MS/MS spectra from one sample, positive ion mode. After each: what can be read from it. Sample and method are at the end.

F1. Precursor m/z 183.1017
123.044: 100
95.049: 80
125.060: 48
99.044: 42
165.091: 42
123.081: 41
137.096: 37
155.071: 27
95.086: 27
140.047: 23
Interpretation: Ion formula C10H15O3+; adduct and structure open. (p = 1.00). RT = 162 s.
Peak formulas, by exact mass: 95.049 C6H7O+ | 95.086 C7H11+ | 99.044 C5H7O2+ | 123.044 C7H7O2+ | 123.081 C8H11O+ | 125.060 C7H9O2+ | 137.096 C9H13O+ | 140.047 C7H8O3+• | 155.071 C8H11O3+ | 165.091 C10H13O2+

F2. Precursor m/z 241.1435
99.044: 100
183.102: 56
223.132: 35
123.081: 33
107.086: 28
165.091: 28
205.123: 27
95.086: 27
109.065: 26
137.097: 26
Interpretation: C13H21O4+; most likely C13H20O4 as [M+H]+. No structure assigned. (p = 0.75). RT = 168 s.
Peak formulas, by exact mass: 95.086 C7H11+ | 99.044 C5H7O2+ | 107.086 C8H11+ | 109.065 C7H9O+ | 123.081 C8H11O+ | 137.097 C9H13O+ | 165.091 C10H13O2+ | 183.102 C10H15O3+ | 205.123 C13H17O2+ | 223.132 C13H19O3+

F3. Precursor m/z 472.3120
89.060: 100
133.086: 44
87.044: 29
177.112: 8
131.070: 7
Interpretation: C21H46NO10+; most likely C21H42O10 as [M+NH4]+. No structure assigned. Likely class: Organooxygen compounds. (p = 0.90). RT = 199 s.
Candidates for C21H42O10 [M+NH4]+, with the chance of each: C=C(C)OCCOCCOCCOCCOCCOCCOCCOCCOCCO (in silico): 0.08 | CC1(C)OCCOCCOCCOCCOCCOCCOCCOCCOCCO1 (in silico): 0.04 | none of these: 0.88
Peak formulas, by exact mass: 87.044 C4H7O2+ | 89.060 C4H9O2+ | 131.070 C6H11O3+ | 133.086 C6H13O3+ | 177.112 C8H17O4+

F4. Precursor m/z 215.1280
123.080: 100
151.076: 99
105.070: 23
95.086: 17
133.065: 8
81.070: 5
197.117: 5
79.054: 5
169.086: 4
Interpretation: Ion formula C11H19O4+; adduct and structure open. Likely class: Fatty Acyls. (p = 1.00). RT = 200 s.
Peak formulas, by exact mass: 79.054 C6H7+ | 81.070 C6H9+ | 95.086 C7H11+ | 105.070 C8H9+ | 123.080 C8H11O+ | 133.065 C9H9O+ | 151.076 C9H11O2+ | 197.117 C11H17O3+

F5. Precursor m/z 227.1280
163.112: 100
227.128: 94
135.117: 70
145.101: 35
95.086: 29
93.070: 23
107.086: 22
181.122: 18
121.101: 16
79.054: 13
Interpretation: Ion formula C12H19O4+; adduct and structure open. (p = 1.00). RT = 210 s.
Peak formulas, by exact mass: 79.054 C6H7+ | 93.070 C7H9+ | 95.086 C7H11+ | 107.086 C8H11+ | 121.101 C9H13+ | 135.117 C10H15+ | 145.101 C11H13+ | 163.112 C11H15O+ | 181.122 C11H17O2+ | 227.128 C12H19O4+ (precursor)

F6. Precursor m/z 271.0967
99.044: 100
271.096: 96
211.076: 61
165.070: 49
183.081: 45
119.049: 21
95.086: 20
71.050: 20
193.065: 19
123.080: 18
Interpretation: C16H15O4+; most likely C16H14O4 as [M+H]+. No structure assigned. Likely class: Stilbenes. (p = 0.90). RT = 183 s.
Candidates for C16H14O4 [M+H]+, with the chance of each: COc1cc(C=Cc2ccc(O)c(C=O)c2)ccc1O: 0.12 | COc1cc(C=Cc2ccc(O)cc2)cc(C=O)c1O (in silico): 0.05 | none of these: 0.83
Peak formulas, by exact mass: 71.050 C4H7O+ | 99.044 C5H7O2+ | 119.049 C8H7O+ | 123.080 C8H11O+ | 165.070 C13H9+ | 183.081 C13H11O+ | 193.065 C14H9O+ | 211.076 C14H11O2+ | 271.096 C16H15O4+ (precursor)

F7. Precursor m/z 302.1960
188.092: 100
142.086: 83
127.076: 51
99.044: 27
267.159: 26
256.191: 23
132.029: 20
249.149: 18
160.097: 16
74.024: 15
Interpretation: C15H28NO5+; most likely C15H27NO5 as [M+H]+. No structure assigned. (p = 0.93). RT = 165 s.
Peak formulas, by exact mass: 74.024 C2H4NO2+ | 99.044 C5H7O2+ | 127.076 C7H11O2+ | 132.029 C4H6NO4+ | 142.086 C7H12NO2+ | 160.097 C7H14NO3+ | 188.092 C8H14NO4+ | 249.149 C15H21O3+ | 256.191 C14H26NO3+ | 267.159 C15H23O4+

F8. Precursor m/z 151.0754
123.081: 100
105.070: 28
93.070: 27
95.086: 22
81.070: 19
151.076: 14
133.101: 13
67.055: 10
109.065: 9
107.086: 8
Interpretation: Ion formula C9H11O2+; adduct and structure open. (p = 1.00). RT = 201 s.
Peak formulas, by exact mass: 67.055 C5H7+ | 81.070 C6H9+ | 93.070 C7H9+ | 95.086 C7H11+ | 105.070 C8H9+ | 107.086 C8H11+ | 109.065 C7H9O+ | 123.081 C8H11O+ | 151.076 C9H11O2+ (precursor)

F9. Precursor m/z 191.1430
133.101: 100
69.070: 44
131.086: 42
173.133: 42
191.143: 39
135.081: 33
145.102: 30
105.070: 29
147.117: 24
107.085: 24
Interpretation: Ion formula C13H19O+; adduct and structure open. (p = 1.00). RT = 195 s.
Peak formulas, by exact mass: 69.070 C5H9+ | 105.070 C8H9+ | 107.085 C8H11+ | 131.086 C10H11+ | 133.101 C10H13+ | 135.081 C9H11O+ | 145.102 C11H13+ | 147.117 C11H15+ | 173.133 C13H17+ | 191.143 C13H19O+ (precursor)

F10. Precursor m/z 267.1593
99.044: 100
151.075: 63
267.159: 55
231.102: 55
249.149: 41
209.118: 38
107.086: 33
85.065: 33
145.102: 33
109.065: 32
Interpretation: Ion formula C15H23O4+; adduct and structure open. (p = 1.00). RT = 194 s.
Peak formulas, by exact mass: 85.065 C5H9O+ | 99.044 C5H7O2+ | 107.086 C8H11+ | 109.065 C7H9O+ | 145.102 C11H13+ | 151.075 C9H11O2+ | 209.118 C12H17O3+ | 249.149 C15H21O3+ | 267.159 C15H23O4+ (precursor)

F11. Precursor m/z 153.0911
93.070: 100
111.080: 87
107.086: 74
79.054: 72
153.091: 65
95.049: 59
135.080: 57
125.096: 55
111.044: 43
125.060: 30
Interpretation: Ion formula C9H13O2+; adduct and structure open. (p = 1.00). RT = 196 s.
Peak formulas, by exact mass: 79.054 C6H7+ | 93.070 C7H9+ | 95.049 C6H7O+ | 107.086 C8H11+ | 111.044 C6H7O2+ | 111.080 C7H11O+ | 125.060 C7H9O2+ | 125.096 C8H13O+ | 135.080 C9H11O+ | 153.091 C9H13O2+ (precursor)

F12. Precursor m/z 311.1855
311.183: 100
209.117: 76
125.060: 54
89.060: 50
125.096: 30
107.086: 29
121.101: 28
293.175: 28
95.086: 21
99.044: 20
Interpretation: Unknown. RT = 180 s

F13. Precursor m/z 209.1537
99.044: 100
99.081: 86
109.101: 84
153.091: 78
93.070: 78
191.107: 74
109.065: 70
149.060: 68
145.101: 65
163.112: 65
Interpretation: Ion formula C13H21O2+; adduct and structure open. (p = 1.00). RT = 194 s.
Peak formulas, by exact mass: 93.070 C7H9+ | 99.044 C5H7O2+ | 99.081 C6H11O+ | 109.065 C7H9O+ | 109.101 C8H13+ | 145.101 C11H13+ | 153.091 C9H13O2+ | 163.112 C11H15O+

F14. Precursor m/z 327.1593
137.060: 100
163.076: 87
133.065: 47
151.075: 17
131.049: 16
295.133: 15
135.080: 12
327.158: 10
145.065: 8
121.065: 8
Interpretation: Ion formula C20H23O4+; adduct and structure open. (p = 1.00). RT = 171 s.
Candidates, with the chance of each: Secoisolariciresinol, COc1cc(CC(CO)C(CO)Cc2ccc(O)c(OC)c2)ccc1O as [M+H-2H2O]+: 0.30 | COc1ccc2c(c1)CC(C1COc3ccc(OC)cc3C1)CO2 as [M+H]+: 0.03 | none of these: 0.67
Peak formulas, by exact mass: 121.065 C8H9O+ | 131.049 C9H7O+ | 133.065 C9H9O+ | 135.080 C9H11O+ | 137.060 C8H9O2+ | 145.065 C10H9O+ | 151.075 C9H11O2+ | 163.076 C10H11O2+ | 295.133 C19H19O3+ | 327.158 C20H23O4+ (precursor)

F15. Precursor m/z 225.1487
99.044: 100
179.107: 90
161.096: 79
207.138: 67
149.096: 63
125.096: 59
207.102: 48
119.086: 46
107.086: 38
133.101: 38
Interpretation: C13H21O3+; most likely C13H20O3 as [M+H]+. No structure assigned. (p = 0.88). RT = 161 s.
Peak formulas, by exact mass: 99.044 C5H7O2+ | 107.086 C8H11+ | 119.086 C9H11+ | 125.096 C8H13O+ | 133.101 C10H13+ | 149.096 C10H13O+ | 161.096 C11H13O+ | 179.107 C11H15O2+ | 207.138 C13H19O2+

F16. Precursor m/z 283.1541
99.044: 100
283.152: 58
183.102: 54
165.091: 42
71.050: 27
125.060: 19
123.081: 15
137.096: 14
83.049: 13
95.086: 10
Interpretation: Unassigned. RT = 177 s

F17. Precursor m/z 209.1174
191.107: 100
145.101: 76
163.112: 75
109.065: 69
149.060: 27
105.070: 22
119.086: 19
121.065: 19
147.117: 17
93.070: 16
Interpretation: Ion formula C12H17O3+; adduct and structure open. (p = 1.00). RT = 193 s.
Peak formulas, by exact mass: 93.070 C7H9+ | 105.070 C8H9+ | 109.065 C7H9O+ | 119.086 C9H11+ | 121.065 C8H9O+ | 145.101 C11H13+ | 147.117 C11H15+ | 149.060 C9H9O2+ | 163.112 C11H15O+ | 191.107 C12H15O2+

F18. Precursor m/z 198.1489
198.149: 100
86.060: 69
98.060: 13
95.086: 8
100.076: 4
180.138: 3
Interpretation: Ion formula C11H20NO2+; adduct and structure open. Likely class: Pyrrolidines. (p = 1.00). RT = 208 s.
Peak formulas, by exact mass: 86.060 C4H8NO+ | 95.086 C7H11+ | 98.060 C5H8NO+ | 100.076 C5H10NO+ | 198.149 C11H20NO2+ (precursor)

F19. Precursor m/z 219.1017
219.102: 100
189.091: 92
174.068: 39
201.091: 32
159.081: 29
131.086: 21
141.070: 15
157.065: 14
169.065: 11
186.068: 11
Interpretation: Ion formula C13H15O3+; adduct and structure open. (p = 1.00). RT = 172 s.
Peak formulas, by exact mass: 131.086 C10H11+ | 141.070 C11H9+ | 157.065 C11H9O+ | 159.081 C11H11O+ | 169.065 C12H9O+ | 174.068 C11H10O2+• | 186.068 C12H10O2+• | 189.091 C12H13O2+ | 201.091 C13H13O2+ | 219.102 C13H15O3+ (precursor)

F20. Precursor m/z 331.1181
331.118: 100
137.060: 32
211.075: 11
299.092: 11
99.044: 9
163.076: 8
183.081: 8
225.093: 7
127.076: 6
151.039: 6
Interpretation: Ion formula probably C18H19O6+. (p = 0.68). RT = 183 s.
Candidates for C18H18O6 [M+H]+, with the chance of each: COc1ccc(CC2Oc3c(ccc(OC)c3OC)C2=O)cc1O: 0.12 | none of these: 0.88
Peak formulas, by exact mass: 99.044 C5H7O2+ | 127.076 C7H11O2+ | 137.060 C8H9O2+ | 151.039 C8H7O3+ | 163.076 C10H11O2+ | 183.081 C13H11O+ | 211.075 C14H11O2+ | 299.092 C17H15O5+ | 331.118 C18H19O6+ (precursor)

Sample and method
Organism: Homo sapiens
MS platform: Q Exactive
Sample metadata: material: skin swab
Title: Pharm vs Control Skin study
MassIVE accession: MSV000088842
